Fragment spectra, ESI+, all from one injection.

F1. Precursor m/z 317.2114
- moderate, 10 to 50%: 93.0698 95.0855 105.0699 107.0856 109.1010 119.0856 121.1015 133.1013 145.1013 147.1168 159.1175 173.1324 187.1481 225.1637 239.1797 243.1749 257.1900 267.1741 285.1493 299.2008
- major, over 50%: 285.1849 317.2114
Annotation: The ion is C20H29O3+. It comes off at 6.0 min.

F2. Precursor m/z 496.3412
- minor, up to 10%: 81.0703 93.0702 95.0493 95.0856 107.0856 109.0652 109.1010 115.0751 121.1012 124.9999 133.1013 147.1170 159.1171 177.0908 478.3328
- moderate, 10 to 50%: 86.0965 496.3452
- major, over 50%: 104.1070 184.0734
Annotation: Lipid: LPC 16:0 (C24H50NO7P, [M+H]+). The spectrum gives chain length, not branching or attachment site. It comes off at 6.1 min.

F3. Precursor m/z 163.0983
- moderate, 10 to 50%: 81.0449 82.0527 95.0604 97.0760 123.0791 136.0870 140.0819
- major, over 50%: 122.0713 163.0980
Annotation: The ion is C8H11N4+. It comes off at 6.3 min.

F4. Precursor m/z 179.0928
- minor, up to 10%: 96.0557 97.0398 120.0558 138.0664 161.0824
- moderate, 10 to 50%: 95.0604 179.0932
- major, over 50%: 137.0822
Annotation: The ion is C8H11N4O+. It comes off at 6.3 min.

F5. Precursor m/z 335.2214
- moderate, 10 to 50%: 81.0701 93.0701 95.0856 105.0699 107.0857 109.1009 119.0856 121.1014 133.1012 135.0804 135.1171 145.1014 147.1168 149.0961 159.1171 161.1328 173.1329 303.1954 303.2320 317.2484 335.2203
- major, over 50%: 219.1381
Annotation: The ion is C20H31O4+. It comes off at 6.2 min.

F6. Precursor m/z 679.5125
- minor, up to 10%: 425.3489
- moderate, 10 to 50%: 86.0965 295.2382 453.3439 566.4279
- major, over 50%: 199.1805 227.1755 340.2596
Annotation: The ion is C36H67N6O6+. It comes off at 6.4 min.

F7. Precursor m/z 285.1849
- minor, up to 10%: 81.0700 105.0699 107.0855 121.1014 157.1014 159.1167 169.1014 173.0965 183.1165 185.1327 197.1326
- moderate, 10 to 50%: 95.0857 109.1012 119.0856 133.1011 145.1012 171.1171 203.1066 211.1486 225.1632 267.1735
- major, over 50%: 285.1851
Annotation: The ion is C19H25O2+. It comes off at 6.1 min.

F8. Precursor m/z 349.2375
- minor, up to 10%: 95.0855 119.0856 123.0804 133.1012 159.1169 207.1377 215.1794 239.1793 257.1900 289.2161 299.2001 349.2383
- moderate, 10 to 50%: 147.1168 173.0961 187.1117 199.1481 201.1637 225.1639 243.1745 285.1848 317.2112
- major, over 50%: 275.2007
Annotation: The ion is C21H33O4+. It comes off at 6.0 min.

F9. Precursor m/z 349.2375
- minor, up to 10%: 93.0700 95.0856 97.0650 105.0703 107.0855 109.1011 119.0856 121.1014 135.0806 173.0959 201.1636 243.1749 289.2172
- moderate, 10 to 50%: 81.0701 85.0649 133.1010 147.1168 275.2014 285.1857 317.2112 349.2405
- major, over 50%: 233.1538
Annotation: The ion is C21H33O4+. It comes off at 6.3 min.

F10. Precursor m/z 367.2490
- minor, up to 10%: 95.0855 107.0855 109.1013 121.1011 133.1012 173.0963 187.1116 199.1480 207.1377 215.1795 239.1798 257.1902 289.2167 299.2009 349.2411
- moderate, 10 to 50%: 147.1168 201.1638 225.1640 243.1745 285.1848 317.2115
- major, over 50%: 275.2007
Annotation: Ion C21H35O5+, likely [M+H]+ of C21H34O5; structure open. It comes off at 6.0 min.

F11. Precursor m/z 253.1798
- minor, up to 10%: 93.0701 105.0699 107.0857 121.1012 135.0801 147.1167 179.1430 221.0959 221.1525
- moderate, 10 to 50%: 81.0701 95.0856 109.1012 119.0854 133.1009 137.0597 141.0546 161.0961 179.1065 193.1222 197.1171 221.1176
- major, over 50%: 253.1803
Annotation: The ion is C15H25O3+. It comes off at 6.0 min.

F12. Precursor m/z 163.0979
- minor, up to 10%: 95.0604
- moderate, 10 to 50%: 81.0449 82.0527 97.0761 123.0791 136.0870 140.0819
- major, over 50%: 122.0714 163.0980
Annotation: The ion is C8H11N4+. It comes off at 6.2 min.

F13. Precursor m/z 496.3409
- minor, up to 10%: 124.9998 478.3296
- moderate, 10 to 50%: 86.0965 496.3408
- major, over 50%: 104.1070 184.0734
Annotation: LPC 16:0, C24H50NO7P, [M+H]+; lysophosphatidylcholine by its class-specific fragments. The spectrum gives chain length, not branching or attachment site. It comes off at 6.0 min.

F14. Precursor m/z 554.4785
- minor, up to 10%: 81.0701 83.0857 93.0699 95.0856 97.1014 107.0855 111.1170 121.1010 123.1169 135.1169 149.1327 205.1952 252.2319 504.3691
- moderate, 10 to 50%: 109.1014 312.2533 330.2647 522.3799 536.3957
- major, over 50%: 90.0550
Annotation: Ion C33H64NO5+, likely [M+H]+ of C33H63NO5; structure open. Likely class: Carboxylic acids and derivatives. It comes off at 6.5 min.
Candidates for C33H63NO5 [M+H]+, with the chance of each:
- COC(=O)CNC(=O)CC(CCCCCCCCCC(C)C)OC(=O)CCCCCCCCCCCC(C)C (in silico) 0.21
- something else 0.79

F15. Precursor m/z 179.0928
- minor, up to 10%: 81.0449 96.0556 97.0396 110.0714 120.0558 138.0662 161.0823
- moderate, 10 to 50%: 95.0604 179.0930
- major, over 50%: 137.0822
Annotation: The ion is C8H11N4O+. It comes off at 6.5 min.

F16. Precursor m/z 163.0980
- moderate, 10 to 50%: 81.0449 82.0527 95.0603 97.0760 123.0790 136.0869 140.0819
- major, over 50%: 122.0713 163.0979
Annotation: The ion is C8H11N4+. It comes off at 6.5 min.

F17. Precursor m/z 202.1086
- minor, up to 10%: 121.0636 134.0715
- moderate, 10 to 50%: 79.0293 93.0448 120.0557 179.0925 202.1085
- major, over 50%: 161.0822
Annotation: The ion is C10H12N5+. It comes off at 6.3 min.

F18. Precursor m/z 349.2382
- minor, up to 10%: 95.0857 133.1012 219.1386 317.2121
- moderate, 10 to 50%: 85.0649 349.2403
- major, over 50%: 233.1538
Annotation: The ion is C21H33O4+. It comes off at 6.4 min.

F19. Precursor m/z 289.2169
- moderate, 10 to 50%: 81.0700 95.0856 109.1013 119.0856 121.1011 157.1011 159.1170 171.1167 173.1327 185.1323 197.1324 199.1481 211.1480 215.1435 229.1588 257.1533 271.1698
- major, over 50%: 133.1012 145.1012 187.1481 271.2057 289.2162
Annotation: The ion is C19H29O2+. It comes off at 6.0 min.

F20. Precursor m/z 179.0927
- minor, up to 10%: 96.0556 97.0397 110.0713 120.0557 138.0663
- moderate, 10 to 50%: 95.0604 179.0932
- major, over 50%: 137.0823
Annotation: The ion is C8H11N4O+. It comes off at 6.2 min.

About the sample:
Source given for the study: environmental samples
Instrument: Q Exactive
Preparation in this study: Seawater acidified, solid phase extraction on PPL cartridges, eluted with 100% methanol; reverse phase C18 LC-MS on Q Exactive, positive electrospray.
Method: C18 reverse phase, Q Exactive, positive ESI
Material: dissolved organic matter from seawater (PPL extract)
Extract: solid phase extraction (PPL), methanol
Study: Lab ETNP 2017 and 2018
